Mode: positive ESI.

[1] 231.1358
VERY STRONG (over 60%): [231.139 [C11H15N6+ (precursor)]]
STRONG (25 to 60%): [149.084 [C7H9N4+]	190.111 [C9H12N5+]	110.072 [C5H8N3+]	151.098 [C7H11N4+]	148.087 [C8H10N3+]	189.113 [C10H13N4+]	122.071 [C6H8N3+]	163.100 [C8H11N4+]	124.087 [C6H10N3+]	150.104 [C8H12N3+]	95.061 [C5H7N2+]	136.087 [C7H10N3+]	175.098 [C9H11N4+]]
MEDIUM (5 to 25%): [112.087 [C5H10N3+]	97.077 [C5H9N2+]	134.071 [C7H8N3+]	191.117]
Interpretation: The ion is C11H15N6+. Another ion of the same compound would help confirm this. It comes off at 10.7 min.

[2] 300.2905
VERY STRONG (over 60%): [300.289 [C18H38NO2+ (precursor)]]
MEDIUM (5 to 25%): [254.288 [C17H36N+]]
WEAK (up to 5%): [142.161 [C9H20N+]	81.071 [C6H9+]	186.224 [C12H28N+]	216.199 [C12H26NO2+]	123.093	274.072	283.182	84.961	202.798	167.953	89.060]
Interpretation: The ion is C18H38NO2+. It comes off at 4.5 min.
Chance of each structure for C18H37NO2 [M+H]+: 2-(octylamino)decanoic acid, CCCCCCCCNC(CCCCCCCC)C(=O)O: 0.16; 2-(hexylamino)dodecanoic acid, CCCCCCCCCCC(NCCCCCC)C(=O)O: 0.10; other: 0.74

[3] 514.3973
VERY STRONG (over 60%): [89.060 [C4H9O2+]	133.086 [C6H13O3+]]
STRONG (25 to 60%): [200.237 [C13H30N+]	85.102 [C6H13+]]
MEDIUM (5 to 25%): [177.112 [C8H17O4+]	215.203 [C13H27O2+]	497.379	201.243	117.093 [C6H13O2+]]
WEAK (up to 5%): [90.064	127.149	371.231	171.176	514.404	498.380	259.229	107.071	234.005]
Interpretation: The ion is C25H56NO9+. Likely class: Organooxygen compounds. It comes off at 5.7 min.

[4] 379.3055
VERY STRONG (over 60%): [89.060 [C4H9O2+]]
STRONG (25 to 60%): [133.086 [C6H13O3+]]
MEDIUM (5 to 25%): [85.102 [C6H13+]	239.149 [C10H23O6+]	335.280 [C18H39O5+]	177.115 [C8H17O4+]	195.125 [C8H19O5+]	107.071 [C4H11O3+]]
WEAK (up to 5%): [134.091	229.219	90.064	117.092	83.087]
Interpretation: C20H43O6+; most likely C20H42O6 as [M+H]+. No structure assigned. Likely class: Organooxygen compounds. It comes off at 6.1 min.
Chance of each structure for C20H42O6 [M+H]+: 2-[2-[2-[2-(2-decoxyethoxy)ethoxy]ethoxy]ethoxy]ethanol, CCCCCCCCCCOCCOCCOCCOCCOCCO: 0.43; CCCCCCCCC(C)OCCOCCOCCOCCOCCO: 0.17; CCCCCCC(C)CCOCCOCCOCCOCCOCCO: 0.04; other: 0.36

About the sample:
Instrument: Q Exactive
Study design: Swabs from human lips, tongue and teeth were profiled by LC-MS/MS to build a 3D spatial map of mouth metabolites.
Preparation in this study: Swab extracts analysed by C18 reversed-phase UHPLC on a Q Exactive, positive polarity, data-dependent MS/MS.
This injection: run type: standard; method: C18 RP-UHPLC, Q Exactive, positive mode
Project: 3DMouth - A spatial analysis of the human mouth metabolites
